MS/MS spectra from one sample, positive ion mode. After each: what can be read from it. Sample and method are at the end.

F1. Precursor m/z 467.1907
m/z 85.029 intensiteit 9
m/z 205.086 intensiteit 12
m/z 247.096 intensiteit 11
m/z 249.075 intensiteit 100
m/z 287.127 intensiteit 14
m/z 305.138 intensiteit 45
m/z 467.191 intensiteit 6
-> Peaks explained: 305.138 C17H21O5+, 287.127 C17H19O4+, 249.075 C13H13O5+, 205.086 C12H13O3+. Composition C23H31O10+; not identified further. RT = 254 s

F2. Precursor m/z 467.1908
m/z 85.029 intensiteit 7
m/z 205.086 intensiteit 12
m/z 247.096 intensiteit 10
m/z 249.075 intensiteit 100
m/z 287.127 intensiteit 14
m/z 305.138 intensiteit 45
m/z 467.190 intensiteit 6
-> Fragment formulas: 305.138 C17H21O5+, 287.127 C17H19O4+, 249.075 C13H13O5+, 205.086 C12H13O3+. Composition C23H31O10+; not identified further. RT = 256 s

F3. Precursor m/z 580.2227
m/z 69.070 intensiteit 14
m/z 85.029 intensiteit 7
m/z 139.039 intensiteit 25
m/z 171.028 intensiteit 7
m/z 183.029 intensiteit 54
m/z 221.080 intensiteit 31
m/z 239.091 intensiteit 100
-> C24H38NO15+; most likely C24H34O15 as [M+NH4]+. No structure assigned. RT = 257 s

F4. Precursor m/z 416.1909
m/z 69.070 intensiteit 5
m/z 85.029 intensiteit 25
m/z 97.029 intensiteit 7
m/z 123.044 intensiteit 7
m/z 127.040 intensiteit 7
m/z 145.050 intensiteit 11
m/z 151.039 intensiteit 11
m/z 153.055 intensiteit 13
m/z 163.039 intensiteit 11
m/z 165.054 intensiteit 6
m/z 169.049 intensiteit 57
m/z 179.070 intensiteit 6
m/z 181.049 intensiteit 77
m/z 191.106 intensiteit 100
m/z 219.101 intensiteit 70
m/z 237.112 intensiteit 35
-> Main product ions: 237.112 C13H17O4+, 219.101 C13H15O3+, 191.106 C12H15O2+, 181.049 C9H9O4+, 169.049 C8H9O4+, 85.029 C4H5O2+. C19H30NO9+; most likely C19H26O9 as [M+NH4]+. No structure assigned. Likely class: Organooxygen compounds. RT = 259 s

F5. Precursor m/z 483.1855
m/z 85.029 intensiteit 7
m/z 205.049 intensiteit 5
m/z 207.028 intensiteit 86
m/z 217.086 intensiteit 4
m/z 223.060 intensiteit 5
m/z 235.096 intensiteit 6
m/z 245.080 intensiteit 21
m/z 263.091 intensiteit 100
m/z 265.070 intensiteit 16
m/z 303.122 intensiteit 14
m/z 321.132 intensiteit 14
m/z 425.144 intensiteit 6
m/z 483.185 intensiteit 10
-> Fragments: 263.091 C14H15O5+, 207.028 C10H7O5+. Ion formula probably C23H31O11+. RT = 261 s

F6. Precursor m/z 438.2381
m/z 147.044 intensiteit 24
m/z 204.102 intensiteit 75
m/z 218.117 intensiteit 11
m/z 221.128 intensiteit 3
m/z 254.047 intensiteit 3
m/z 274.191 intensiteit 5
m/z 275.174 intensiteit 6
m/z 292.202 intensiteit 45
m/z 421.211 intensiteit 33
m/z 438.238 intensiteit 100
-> Fragments: 292.202 C16H26N3O2+, 204.102 C12H14NO2+. Composition C25H32N3O4+; not identified further. RT = 263 s

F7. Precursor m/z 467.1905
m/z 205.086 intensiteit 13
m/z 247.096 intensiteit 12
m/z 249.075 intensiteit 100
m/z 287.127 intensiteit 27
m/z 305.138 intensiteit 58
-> Assigned ions: 305.138 C17H21O5+, 287.127 C17H19O4+, 249.075 C13H13O5+, 247.096 C14H15O4+, 205.086 C12H13O3+. Composition C23H31O10+; not identified further. RT = 263 s

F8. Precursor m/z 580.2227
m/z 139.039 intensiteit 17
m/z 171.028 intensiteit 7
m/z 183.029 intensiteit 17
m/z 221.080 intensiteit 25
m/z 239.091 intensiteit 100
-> Main product ions: 239.091 C12H15O5+, 221.080 C12H13O4+, 183.029 C8H7O5+, 171.028 C7H7O5+, 139.039 C7H7O3+. C24H38NO15+; most likely C24H34O15 as [M+NH4]+. No structure assigned. RT = 263 s

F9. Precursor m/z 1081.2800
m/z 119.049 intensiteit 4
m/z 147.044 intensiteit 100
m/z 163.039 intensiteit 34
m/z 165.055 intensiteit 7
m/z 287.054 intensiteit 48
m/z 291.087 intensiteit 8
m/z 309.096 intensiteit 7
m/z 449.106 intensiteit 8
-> Composition C51H53O26+; not identified further. Likely class: Flavonoids. RT = 265 s

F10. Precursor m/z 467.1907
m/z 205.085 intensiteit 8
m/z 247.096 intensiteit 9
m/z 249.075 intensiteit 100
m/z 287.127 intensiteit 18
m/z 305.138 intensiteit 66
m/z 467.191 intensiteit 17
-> Fragments: 305.138 C17H21O5+, 249.075 C13H13O5+. Composition C23H31O10+; not identified further. RT = 266 s

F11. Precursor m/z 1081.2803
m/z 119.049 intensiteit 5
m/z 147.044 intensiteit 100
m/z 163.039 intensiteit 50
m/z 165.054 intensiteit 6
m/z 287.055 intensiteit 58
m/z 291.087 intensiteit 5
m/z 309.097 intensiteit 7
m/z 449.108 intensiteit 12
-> Fragment formulas: 287.055 C15H11O6+, 147.044 C9H7O2+. Composition C51H53O26+; not identified further. Likely class: Flavonoids. RT = 266 s

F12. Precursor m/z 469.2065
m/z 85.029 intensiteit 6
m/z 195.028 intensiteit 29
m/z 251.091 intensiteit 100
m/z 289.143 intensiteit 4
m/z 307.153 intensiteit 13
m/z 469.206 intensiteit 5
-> Peaks explained: 307.153 C17H23O5+, 251.091 C13H15O5+, 195.028 C9H7O5+. Ion formula probably C23H33O10+. RT = 267 s

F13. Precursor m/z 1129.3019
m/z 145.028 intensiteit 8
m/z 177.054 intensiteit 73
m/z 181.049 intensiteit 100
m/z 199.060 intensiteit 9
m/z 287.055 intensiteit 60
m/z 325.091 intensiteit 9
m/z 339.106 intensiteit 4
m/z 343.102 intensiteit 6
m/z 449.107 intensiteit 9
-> Composition C52H57O28+; not identified further. This ion alone may not settle the call. RT = 268 s

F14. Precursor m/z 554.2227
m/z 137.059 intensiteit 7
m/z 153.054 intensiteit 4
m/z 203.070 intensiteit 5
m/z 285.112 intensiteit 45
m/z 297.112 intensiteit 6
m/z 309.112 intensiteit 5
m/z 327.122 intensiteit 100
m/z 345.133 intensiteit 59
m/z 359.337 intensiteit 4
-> Fragments: 345.133 C19H21O6+, 327.122 C19H19O5+, 285.112 C17H17O4+. C26H36NO12+; most likely C26H32O12 as [M+NH4]+. No structure assigned. Likely class: 2-arylbenzofuran flavonoids. RT = 268 s

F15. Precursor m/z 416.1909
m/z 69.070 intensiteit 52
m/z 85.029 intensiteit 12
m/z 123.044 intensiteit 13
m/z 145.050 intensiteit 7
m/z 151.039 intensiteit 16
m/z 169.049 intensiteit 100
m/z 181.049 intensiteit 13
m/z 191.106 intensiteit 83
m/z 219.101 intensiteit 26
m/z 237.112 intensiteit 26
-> C19H30NO9+; most likely C19H26O9 as [M+NH4]+. No structure assigned. Likely class: Organooxygen compounds. RT = 268 s

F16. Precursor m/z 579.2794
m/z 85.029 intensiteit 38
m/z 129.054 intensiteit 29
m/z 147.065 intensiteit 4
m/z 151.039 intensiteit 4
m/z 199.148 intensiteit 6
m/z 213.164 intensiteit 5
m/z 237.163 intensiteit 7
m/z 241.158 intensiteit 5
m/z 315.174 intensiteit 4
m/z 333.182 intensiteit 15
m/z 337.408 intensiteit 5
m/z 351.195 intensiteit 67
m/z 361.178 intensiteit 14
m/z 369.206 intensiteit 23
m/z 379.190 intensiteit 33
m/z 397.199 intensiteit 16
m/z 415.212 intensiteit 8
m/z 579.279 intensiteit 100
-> Fragment formulas: 351.195 C23H27O3+, 129.054 C6H9O3+, 85.029 C4H5O2+. C30H43O11+; most likely C30H42O11 as [M+H]+. No structure assigned. Likely class: Steroids and steroid derivatives. RT = 269 s

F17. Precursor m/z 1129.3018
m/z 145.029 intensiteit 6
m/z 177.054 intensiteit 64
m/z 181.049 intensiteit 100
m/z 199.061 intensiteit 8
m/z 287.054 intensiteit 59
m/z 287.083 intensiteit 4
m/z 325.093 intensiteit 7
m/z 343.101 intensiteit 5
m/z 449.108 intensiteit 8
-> Composition C52H57O28+; not identified further. This ion alone may not settle the call. RT = 269 s

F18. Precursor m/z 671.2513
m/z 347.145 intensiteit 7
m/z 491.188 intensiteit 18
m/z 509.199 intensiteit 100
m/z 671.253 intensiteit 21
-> Peaks explained: 509.199 C23H34NaO11+, 491.188 C23H32NaO10+, 347.145 C17H24NaO6+. C29H44NaO16+; most likely C29H44O16 as [M+Na]+. No structure assigned. RT = 269 s

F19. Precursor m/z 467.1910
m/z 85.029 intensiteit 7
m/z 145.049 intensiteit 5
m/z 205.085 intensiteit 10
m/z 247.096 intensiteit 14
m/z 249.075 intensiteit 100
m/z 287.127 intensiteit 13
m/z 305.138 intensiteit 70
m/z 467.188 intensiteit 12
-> Main product ions: 305.138 C17H21O5+, 249.075 C13H13O5+, 247.096 C14H15O4+. Composition C23H31O10+; not identified further. RT = 269 s

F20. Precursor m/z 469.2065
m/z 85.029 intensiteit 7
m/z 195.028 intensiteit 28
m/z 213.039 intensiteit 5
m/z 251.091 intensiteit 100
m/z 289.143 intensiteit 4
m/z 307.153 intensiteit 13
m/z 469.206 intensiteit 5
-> Ion formula probably C23H33O10+. RT = 269 s

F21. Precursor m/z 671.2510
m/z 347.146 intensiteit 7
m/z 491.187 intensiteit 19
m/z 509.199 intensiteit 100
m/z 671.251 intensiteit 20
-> C29H44NaO16+; most likely C29H44O16 as [M+Na]+. No structure assigned. RT = 270 s

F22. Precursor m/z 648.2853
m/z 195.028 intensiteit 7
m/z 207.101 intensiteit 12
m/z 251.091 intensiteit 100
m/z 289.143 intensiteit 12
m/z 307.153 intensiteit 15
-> C29H46NO15+; most likely C29H42O15 as [M+NH4]+. No structure assigned. RT = 270 s

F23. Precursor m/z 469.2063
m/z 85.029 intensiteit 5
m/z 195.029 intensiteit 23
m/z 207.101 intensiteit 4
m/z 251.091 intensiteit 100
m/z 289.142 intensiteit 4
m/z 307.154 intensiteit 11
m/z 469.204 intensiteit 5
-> Ion formula probably C23H33O10+. RT = 271 s

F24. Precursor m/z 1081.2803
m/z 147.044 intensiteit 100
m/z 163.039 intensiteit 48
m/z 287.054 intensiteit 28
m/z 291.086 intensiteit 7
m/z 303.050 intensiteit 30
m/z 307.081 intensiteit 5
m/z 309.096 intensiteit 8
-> Composition C51H53O26+; not identified further. Likely class: Flavonoids. RT = 271 s

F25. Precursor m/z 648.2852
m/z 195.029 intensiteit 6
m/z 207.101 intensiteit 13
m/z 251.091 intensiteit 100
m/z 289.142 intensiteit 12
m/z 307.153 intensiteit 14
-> C29H46NO15+; most likely C29H42O15 as [M+NH4]+. No structure assigned. RT = 271 s

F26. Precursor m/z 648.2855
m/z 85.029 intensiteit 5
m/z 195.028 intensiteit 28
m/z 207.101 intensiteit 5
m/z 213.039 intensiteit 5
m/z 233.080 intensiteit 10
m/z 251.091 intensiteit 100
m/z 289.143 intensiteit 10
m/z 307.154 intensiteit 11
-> C29H46NO15+; most likely C29H42O15 as [M+NH4]+. No structure assigned. RT = 274 s

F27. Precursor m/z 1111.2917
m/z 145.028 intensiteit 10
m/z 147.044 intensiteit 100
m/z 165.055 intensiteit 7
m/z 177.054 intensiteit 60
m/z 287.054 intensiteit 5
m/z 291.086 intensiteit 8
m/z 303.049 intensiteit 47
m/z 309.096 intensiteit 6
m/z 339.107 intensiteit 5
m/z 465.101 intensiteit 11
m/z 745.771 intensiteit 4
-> Main product ions: 303.049 C15H11O7+, 291.086 C15H15O6+, 177.054 C10H9O3+, 165.055 C9H9O3+, 147.044 C9H7O2+, 145.028 C9H5O2+. C52H55O27+; most likely C52H54O27 as [M+H]+. No structure assigned. Likely class: Flavonoids. RT = 274 s

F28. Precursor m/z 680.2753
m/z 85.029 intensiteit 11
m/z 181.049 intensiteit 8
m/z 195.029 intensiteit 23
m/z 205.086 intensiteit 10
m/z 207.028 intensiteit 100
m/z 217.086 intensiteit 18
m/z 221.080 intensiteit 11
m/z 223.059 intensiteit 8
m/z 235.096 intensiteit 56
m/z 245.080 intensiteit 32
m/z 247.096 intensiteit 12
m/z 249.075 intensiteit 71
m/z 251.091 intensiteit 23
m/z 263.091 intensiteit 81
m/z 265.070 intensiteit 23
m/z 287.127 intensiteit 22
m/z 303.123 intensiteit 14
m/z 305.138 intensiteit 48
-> Ion formula probably C29H46NO17+. RT = 274 s

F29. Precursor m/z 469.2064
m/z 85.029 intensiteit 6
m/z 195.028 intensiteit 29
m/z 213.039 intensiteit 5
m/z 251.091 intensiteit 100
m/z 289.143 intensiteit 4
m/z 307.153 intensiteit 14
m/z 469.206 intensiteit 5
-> Ion formula probably C23H33O10+. RT = 274 s

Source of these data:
Species: Adromischus cristatus
Mass spectrometer: Orbitrap Fusion
Sample: material: flower; setting: botanical garden, adult live plants
Data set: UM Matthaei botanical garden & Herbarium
